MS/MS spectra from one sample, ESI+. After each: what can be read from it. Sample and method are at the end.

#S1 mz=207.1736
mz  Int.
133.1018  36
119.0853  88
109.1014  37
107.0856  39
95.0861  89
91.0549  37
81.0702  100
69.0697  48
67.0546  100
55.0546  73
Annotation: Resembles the [M+H-H2O]+ spectrum of FA 18:2 (m/z 263.2369); the precursor differs by -C4H8. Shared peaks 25, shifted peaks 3. That gives C14H23O+. The link is tentative.
Peaks: 55.0546 = C4H7+ (C10H16O lost); 67.0546 = C5H7+ (C9H16O lost); 69.0697 = C5H9+ (C9H14O lost); 81.0702 = C6H9+ (C8H14O lost); 91.0549 = C7H7+ (C7H16O lost); 95.0861 = C7H11+ (C7H12O lost); 107.0856 = C8H11+ (C6H12O lost); 109.1014 = C8H13+ (C6H10O lost); 119.0853 = C9H11+ (C5H12O lost); 133.1018 = C10H13+ (C4H10O lost)

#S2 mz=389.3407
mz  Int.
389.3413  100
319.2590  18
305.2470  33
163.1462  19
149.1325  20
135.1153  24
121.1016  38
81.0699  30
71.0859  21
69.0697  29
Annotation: Composition C26H45O2+; not identified further.
Peaks: 69.0697 = C5H9+; 71.0859 = C5H11+; 81.0699 = C6H9+; 121.1016 = C9H13+; 149.1325 = C11H17+; 305.2470 = C20H33O2+ (C6H12 lost); 389.3413 = precursor

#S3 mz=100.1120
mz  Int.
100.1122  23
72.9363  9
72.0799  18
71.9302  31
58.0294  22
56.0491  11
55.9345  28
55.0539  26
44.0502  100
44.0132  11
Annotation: Likely formula C6H13N ([M+H]+, ion C6H14N+).
Peaks: 44.0502 = C2H6N+ (C4H8 lost); 55.0539 = C4H7+ (C2H7N lost); 56.0491 = C3H6N+ (C3H8 lost); 72.0799 = C4H10N+ (C2H4 lost); 100.1122 = precursor
Ranked candidates for C6H13N [M+H]+: CC1CCCCN1 (13%); Cyclohexylamine, NC1CCCCC1 (6%); 2,5-dimethylpyrrolidine, CC1CCC(C)N1 (3%); none of these (78%)

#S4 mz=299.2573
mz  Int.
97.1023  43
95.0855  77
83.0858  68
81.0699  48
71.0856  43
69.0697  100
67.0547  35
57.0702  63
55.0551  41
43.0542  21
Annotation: Composition C18H35O3+; not identified further.
Peaks: 43.0542 = C3H7+; 55.0551 = C4H7+; 57.0702 = C4H9+; 67.0547 = C5H7+; 69.0697 = C5H9+; 71.0856 = C5H11+; 81.0699 = C6H9+; 83.0858 = C6H11+; 95.0855 = C7H11+

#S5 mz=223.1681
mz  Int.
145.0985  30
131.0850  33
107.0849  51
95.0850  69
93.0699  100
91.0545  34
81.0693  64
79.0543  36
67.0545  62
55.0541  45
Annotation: Composition C14H23O2+; not identified further.
Peaks: 55.0541 = C4H7+ (C10H16O2 lost); 67.0545 = C5H7+ (C9H16O2 lost); 79.0543 = C6H7+ (C8H16O2 lost); 81.0693 = C6H9+ (C8H14O2 lost); 91.0545 = C7H7+ (C7H16O2 lost); 93.0699 = C7H9+ (C7H14O2 lost); 95.0850 = C7H11+ (C7H12O2 lost); 107.0849 = C8H11+ (C6H12O2 lost)

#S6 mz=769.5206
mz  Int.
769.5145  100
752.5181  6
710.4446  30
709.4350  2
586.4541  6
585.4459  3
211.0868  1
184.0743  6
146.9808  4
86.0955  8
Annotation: Unknown.

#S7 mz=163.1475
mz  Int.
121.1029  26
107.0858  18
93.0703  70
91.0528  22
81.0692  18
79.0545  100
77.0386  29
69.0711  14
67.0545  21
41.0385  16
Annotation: Composition C12H19+; not identified further.
Peaks: 41.0385 = C3H5+ (C9H14 lost); 67.0545 = C5H7+ (C7H12 lost); 77.0386 = C6H5+ (C6H14 lost); 79.0545 = C6H7+ (C6H12 lost); 81.0692 = C6H9+ (C6H10 lost); 93.0703 = C7H9+ (C5H10 lost); 107.0858 = C8H11+ (C4H8 lost)

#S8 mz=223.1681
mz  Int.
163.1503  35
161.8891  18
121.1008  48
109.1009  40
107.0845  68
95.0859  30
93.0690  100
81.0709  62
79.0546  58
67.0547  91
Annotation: Composition C14H23O2+; not identified further.
Peaks: 67.0547 = C5H7+ (C9H16O2 lost); 79.0546 = C6H7+ (C8H16O2 lost); 93.0690 = C7H9+ (C7H14O2 lost); 95.0859 = C7H11+ (C7H12O2 lost); 107.0845 = C8H11+ (C6H12O2 lost); 109.1009 = C8H13+ (C6H10O2 lost); 121.1008 = C9H13+ (C5H10O2 lost)

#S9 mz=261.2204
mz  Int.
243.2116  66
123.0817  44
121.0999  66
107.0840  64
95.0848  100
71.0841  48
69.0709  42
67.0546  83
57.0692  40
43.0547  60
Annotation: Composition C18H29O+; not identified further.
Peaks: 43.0547 = C3H7+; 57.0692 = C4H9+; 67.0546 = C5H7+ (C13H22O lost); 95.0848 = C7H11+ (C11H18O lost); 243.2116 = C18H27+ (H2O lost)

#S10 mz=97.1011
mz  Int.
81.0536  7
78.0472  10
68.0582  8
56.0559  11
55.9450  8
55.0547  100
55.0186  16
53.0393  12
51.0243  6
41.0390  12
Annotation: Composition C7H13+; not identified further.
Peaks: 41.0390 = C3H5+ (C4H8 lost); 53.0393 = C4H5+ (C3H8 lost); 55.0547 = C4H7+ (C3H6 lost)
Ranked candidates for C7H14O [M+H-H2O]+: hept-1-en-3-ol, C=CC(O)CCCC (19%); 1-methylcyclohexanol, CC1(O)CCCCC1 (5%); Cycloheptanol, OC1CCCCCC1 (3%); none of these (73%)

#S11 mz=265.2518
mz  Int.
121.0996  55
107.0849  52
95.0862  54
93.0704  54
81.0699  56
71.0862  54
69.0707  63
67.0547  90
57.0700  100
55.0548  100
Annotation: Composition C18H33O+; not identified further.
Peaks: 55.0548 = C4H7+; 57.0700 = C4H9+; 67.0547 = C5H7+ (C13H26O lost); 69.0707 = C5H9+ (C13H24O lost); 71.0862 = C5H11+ (C13H22O lost); 81.0699 = C6H9+ (C12H24O lost); 93.0704 = C7H9+ (C11H24O lost); 95.0862 = C7H11+ (C11H22O lost); 107.0849 = C8H11+ (C10H22O lost)

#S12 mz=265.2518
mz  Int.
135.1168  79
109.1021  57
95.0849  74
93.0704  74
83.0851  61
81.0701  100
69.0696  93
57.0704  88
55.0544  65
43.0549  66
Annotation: Composition C18H33O+; not identified further. Class: Fatty Acyls.
Peaks: 43.0549 = C3H7+; 55.0544 = C4H7+; 57.0704 = C4H9+; 69.0696 = C5H9+ (C13H24O lost); 81.0701 = C6H9+ (C12H24O lost); 83.0851 = C6H11+ (C12H22O lost); 93.0704 = C7H9+ (C11H24O lost); 95.0849 = C7H11+ (C11H22O lost); 135.1168 = C10H15+ (C8H18O lost)

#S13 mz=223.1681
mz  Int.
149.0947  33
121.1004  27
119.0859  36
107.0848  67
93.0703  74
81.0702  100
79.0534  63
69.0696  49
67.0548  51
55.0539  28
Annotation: Composition C14H23O2+; not identified further.
Peaks: 55.0539 = C4H7+ (C10H16O2 lost); 67.0548 = C5H7+ (C9H16O2 lost); 69.0696 = C5H9+ (C9H14O2 lost); 79.0534 = C6H7+ (C8H16O2 lost); 81.0702 = C6H9+ (C8H14O2 lost); 93.0703 = C7H9+ (C7H14O2 lost); 107.0848 = C8H11+ (C6H12O2 lost); 119.0859 = C9H11+ (C5H12O2 lost); 121.1004 = C9H13+ (C5H10O2 lost)

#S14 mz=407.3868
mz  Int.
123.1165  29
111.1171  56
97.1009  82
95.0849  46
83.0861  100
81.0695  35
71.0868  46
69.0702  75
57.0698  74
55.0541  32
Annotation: Composition C27H51O2+; not identified further.
Peaks: 55.0541 = C4H7+; 57.0698 = C4H9+; 69.0702 = C5H9+; 81.0695 = C6H9+; 83.0861 = C6H11+; 95.0849 = C7H11+; 97.1009 = C7H13+; 111.1171 = C8H15+; 123.1165 = C9H15+

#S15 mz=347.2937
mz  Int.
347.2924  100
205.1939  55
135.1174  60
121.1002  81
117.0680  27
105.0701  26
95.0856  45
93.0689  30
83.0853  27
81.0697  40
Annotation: Composition C23H39O2+; not identified further.
Peaks: 81.0697 = C6H9+; 83.0853 = C6H11+; 93.0689 = C7H9+; 95.0856 = C7H11+; 105.0701 = C8H9+; 121.1002 = C9H13+; 135.1174 = C10H15+; 205.1939 = C15H25+ (C8H14O2 lost); 347.2924 = precursor

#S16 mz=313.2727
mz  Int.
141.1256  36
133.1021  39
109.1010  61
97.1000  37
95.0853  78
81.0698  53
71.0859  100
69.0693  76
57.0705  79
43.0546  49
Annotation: Composition C19H37O3+; not identified further.
Peaks: 43.0546 = C3H7+; 57.0705 = C4H9+; 69.0693 = C5H9+; 71.0859 = C5H11+; 81.0698 = C6H9+; 95.0853 = C7H11+; 109.1010 = C8H13+

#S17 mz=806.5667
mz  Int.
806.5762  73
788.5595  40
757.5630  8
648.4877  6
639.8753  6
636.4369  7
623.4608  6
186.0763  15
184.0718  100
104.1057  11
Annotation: Level 3: PC 38:6 | C46H80NO8P | [M+H]+.
Peaks: 184.0718 = C9H12O4+•; 623.4608 = C33H68O8P+ (C13H13N lost); 636.4369 = C36H63NO6P+ (C10H18O2 lost); 788.5595 = C46H79NO7P+ (H2O lost); 806.5762 = precursor

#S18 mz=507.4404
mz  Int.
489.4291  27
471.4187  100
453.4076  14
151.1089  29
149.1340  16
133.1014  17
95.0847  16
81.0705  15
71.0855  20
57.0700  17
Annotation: Ion formula probably C32H59O4+.
Peaks: 57.0700 = C4H9+; 71.0855 = C5H11+; 81.0705 = C6H9+; 95.0847 = C7H11+; 133.1014 = C10H13+; 453.4076 = C32H53O+ (3 H2O lost); 471.4187 = C32H55O2+ (2 H2O lost); 489.4291 = C32H57O3+ (H2O lost)

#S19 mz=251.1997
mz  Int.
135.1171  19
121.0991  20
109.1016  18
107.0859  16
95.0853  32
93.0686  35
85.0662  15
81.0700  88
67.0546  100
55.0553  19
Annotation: Composition C16H27O2+; not identified further. Class: Fatty Acyls.
Peaks: 67.0546 = C5H7+ (C11H20O2 lost); 81.0700 = C6H9+ (C10H18O2 lost); 95.0853 = C7H11+ (C9H16O2 lost); 107.0859 = C8H11+ (C8H16O2 lost); 109.1016 = C8H13+ (C8H14O2 lost); 135.1171 = C10H15+ (C6H12O2 lost)

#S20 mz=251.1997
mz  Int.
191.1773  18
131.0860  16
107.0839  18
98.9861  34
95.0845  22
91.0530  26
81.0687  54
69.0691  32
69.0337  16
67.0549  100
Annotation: Composition C16H27O2+; not identified further.
Peaks: 67.0549 = C5H7+ (C11H20O2 lost); 69.0337 = C4H5O+ (C12H22O lost); 69.0691 = C5H9+ (C11H18O2 lost); 95.0845 = C7H11+ (C9H16O2 lost); 131.0860 = C10H11+ (C6H16O2 lost)
Ranked candidates for C16H26O2 [M+H]+: Sclareolide, CC1(C)CCCC2(C)C1CCC1(C)OC(=O)CC12 (19%); none of these (81%)

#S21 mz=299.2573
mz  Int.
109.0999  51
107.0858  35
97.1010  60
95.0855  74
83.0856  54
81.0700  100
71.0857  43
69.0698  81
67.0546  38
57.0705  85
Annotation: Composition C18H35O3+; not identified further. Class: Fatty Acyls.
Peaks: 57.0705 = C4H9+; 67.0546 = C5H7+; 69.0698 = C5H9+; 71.0857 = C5H11+; 81.0700 = C6H9+; 83.0856 = C6H11+; 95.0855 = C7H11+; 97.1010 = C7H13+; 107.0858 = C8H11+ (C10H24O3 lost)

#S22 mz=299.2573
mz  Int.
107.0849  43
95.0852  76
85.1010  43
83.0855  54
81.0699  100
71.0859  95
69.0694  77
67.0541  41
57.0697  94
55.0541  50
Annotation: Composition C18H35O3+; not identified further. Class: Fatty Acyls.
Peaks: 55.0541 = C4H7+; 57.0697 = C4H9+; 67.0541 = C5H7+; 69.0694 = C5H9+; 71.0859 = C5H11+; 81.0699 = C6H9+; 83.0855 = C6H11+; 85.1010 = C6H13+; 95.0852 = C7H11+; 107.0849 = C8H11+ (C10H24O3 lost)

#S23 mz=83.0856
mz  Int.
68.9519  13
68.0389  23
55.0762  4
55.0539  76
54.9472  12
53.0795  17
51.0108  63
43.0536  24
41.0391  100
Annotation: Composition C6H11+; not identified further. Possibly formed in the source.
Peaks: 41.0391 = C3H5+ (C3H6 lost); 43.0536 = C3H7+ (C3H4 lost); 55.0539 = C4H7+ (C2H4 lost)

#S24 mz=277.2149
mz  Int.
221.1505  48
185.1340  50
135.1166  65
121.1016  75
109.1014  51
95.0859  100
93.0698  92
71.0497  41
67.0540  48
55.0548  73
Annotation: Composition C18H29O2+; not identified further.
Peaks: 55.0548 = C4H7+; 67.0540 = C5H7+; 71.0497 = C4H7O+; 93.0698 = C7H9+ (C11H20O2 lost); 95.0859 = C7H11+ (C11H18O2 lost); 109.1014 = C8H13+ (C10H16O2 lost); 121.1016 = C9H13+ (C9H16O2 lost); 135.1166 = C10H15+ (C8H14O2 lost)

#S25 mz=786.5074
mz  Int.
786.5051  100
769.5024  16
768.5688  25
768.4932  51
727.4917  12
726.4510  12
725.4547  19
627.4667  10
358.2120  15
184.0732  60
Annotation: Precursor ion composition C45H73NO8P+; no structure assigned.
Peaks: 184.0732 = C5H15NO4P+; 358.2120 = C18H33NO4P+; 725.4547 = C43H66O7P+ (C2H7NO lost); 726.4510 = C42H65NO7P+ (C3H8O lost); 727.4917 = C43H70NO6P+•; 768.4932 = C45H71NO7P+ (H2O lost); 769.5024 = C45H72NO7P+•; 786.5051 = precursor

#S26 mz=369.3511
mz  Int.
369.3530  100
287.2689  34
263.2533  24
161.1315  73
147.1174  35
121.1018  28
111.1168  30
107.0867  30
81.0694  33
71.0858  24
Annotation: Composition C27H45+; not identified further.
Peaks: 71.0858 = C5H11+; 81.0694 = C6H9+; 111.1168 = C8H15+; 121.1018 = C9H13+; 147.1174 = C11H15+; 161.1315 = C12H17+; 369.3530 = precursor

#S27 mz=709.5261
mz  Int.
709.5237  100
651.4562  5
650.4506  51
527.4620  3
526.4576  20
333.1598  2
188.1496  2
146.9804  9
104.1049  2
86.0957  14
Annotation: Lipid SM 33:2;O2 (C38H75N2O6P, [M+Na]+); chains and positions are not fixed.
Peaks: 86.0957 = C5H12N+; 526.4576 = C33H61NNaO2+ (C5H14NO4P lost); 650.4506 = C35H66NNaO6P+ (C3H9N lost); 709.5237 = precursor

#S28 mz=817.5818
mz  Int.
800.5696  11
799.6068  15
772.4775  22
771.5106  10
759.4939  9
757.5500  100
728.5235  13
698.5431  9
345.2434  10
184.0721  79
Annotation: No confident match or formula.

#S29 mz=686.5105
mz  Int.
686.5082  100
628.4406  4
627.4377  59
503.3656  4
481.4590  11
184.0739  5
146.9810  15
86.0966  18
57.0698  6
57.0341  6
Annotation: Likely formula C36H74NO7P ([M+Na]+, ion C36H74NNaO7P+). Class: Glycerophospholipids.
Peaks: 57.0341 = C3H5O+; 57.0698 = C4H9+; 86.0966 = C5H12N+; 146.9810 = C2H5NaO4P+; 481.4590 = C31H61O3+; 627.4377 = C33H65NaO7P+ (C3H9N lost); 686.5082 = precursor

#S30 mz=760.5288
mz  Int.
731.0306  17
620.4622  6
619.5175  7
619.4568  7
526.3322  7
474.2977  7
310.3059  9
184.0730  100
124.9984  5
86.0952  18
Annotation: Level 4: C44H75NO7P+.
Peaks: 184.0730 = C5H15NO4P+; 474.2977 = C24H45NO6P+; 620.4622 = C33H67NO7P+ (C11H8 lost)

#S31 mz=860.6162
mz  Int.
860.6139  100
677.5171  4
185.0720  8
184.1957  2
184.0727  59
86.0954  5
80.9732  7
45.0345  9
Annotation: PC 42:7, C50H86NO8P, [M+H]+; phosphatidylcholine by its class-specific fragments. Only the total of carbons and double bonds is known.
Peaks: 80.9732 = H2O3P+; 86.0954 = C5H12N+; 184.0727 = C5H15NO4P+; 860.6139 = precursor

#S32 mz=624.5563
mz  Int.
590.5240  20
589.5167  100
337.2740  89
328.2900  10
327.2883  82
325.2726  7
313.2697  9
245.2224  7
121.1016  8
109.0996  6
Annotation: Lipid: DG 17:0_18:2 (C38H70O5, [M+NH4]+). Chain lengths come from the fragments; sn-positions and double-bond positions are open.
Peaks: 121.1016 = C9H13+; 325.2726 = C20H37O3+; 327.2883 = C20H39O3+; 337.2740 = C21H37O3+; 589.5167 = C38H69O4+ (H2O + NH3 lost); 590.5240 = C38H70O4+•

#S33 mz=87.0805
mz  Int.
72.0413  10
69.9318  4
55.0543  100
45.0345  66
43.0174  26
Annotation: Composition C5H11O+; not identified further.
Peaks: 43.0174 = C2H3O+ (C3H8 lost); 55.0543 = C4H7+ (CH4O lost)
Ranked candidates for C5H10O [M+H]+: Isovaleraldehyde, CC(C)CC=O (18%); Pentanal, CCCCC=O (9%); 2-Pentanone, CCCC(C)=O (8%); none of these (65%)

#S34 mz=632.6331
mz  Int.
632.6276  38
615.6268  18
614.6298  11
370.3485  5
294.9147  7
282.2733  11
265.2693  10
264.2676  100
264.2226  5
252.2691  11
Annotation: Formula only (level 4): ion C42H82NO2+; adduct uncertain.
Peaks: 252.2691 = C17H34N+; 264.2676 = C18H34N+; 632.6276 = precursor

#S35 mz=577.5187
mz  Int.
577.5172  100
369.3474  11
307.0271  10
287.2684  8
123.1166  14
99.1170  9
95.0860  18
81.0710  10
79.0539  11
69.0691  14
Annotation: Composition C37H69O4+; not identified further.
Peaks: 69.0691 = C5H9+; 79.0539 = C6H7+; 95.0860 = C7H11+; 99.1170 = C7H15+; 123.1166 = C9H15+; 577.5172 = precursor

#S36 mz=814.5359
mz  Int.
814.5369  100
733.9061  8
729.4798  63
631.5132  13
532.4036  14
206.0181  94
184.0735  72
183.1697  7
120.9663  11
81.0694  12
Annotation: Precursor ion composition C47H77NO8P+; no structure assigned.
Peaks: 81.0694 = C6H9+; 184.0735 = C5H15NO4P+; 814.5369 = precursor

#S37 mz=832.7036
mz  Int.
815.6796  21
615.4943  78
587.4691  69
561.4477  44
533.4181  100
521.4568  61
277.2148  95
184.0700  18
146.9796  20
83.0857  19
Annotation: Formula only (level 4): ion C51H94NO7+; adduct uncertain.
Peaks: 83.0857 = C6H11+; 277.2148 = C18H29O2+; 521.4568 = C33H61O4+; 533.4181 = C33H57O5+; 561.4477 = C35H61O5+; 587.4691 = C37H63O5+; 615.4943 = C39H67O5+

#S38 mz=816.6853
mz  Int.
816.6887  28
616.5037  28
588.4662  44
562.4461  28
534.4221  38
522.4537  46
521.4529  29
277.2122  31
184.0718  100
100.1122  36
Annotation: [M+H]+ of PC O-39:1, C47H94NO7P (rule-based lipid annotation). Sum composition; the individual chains are not resolved.
Peaks: 100.1122 = C6H14N+; 184.0718 = C9H12O4+•; 522.4537 = C32H60NO4+; 616.5037 = C35H71NO5P+; 816.6887 = precursor

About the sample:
Species: Homo sapiens
Instrument: 6545 Q-TOF LC/MS
Title: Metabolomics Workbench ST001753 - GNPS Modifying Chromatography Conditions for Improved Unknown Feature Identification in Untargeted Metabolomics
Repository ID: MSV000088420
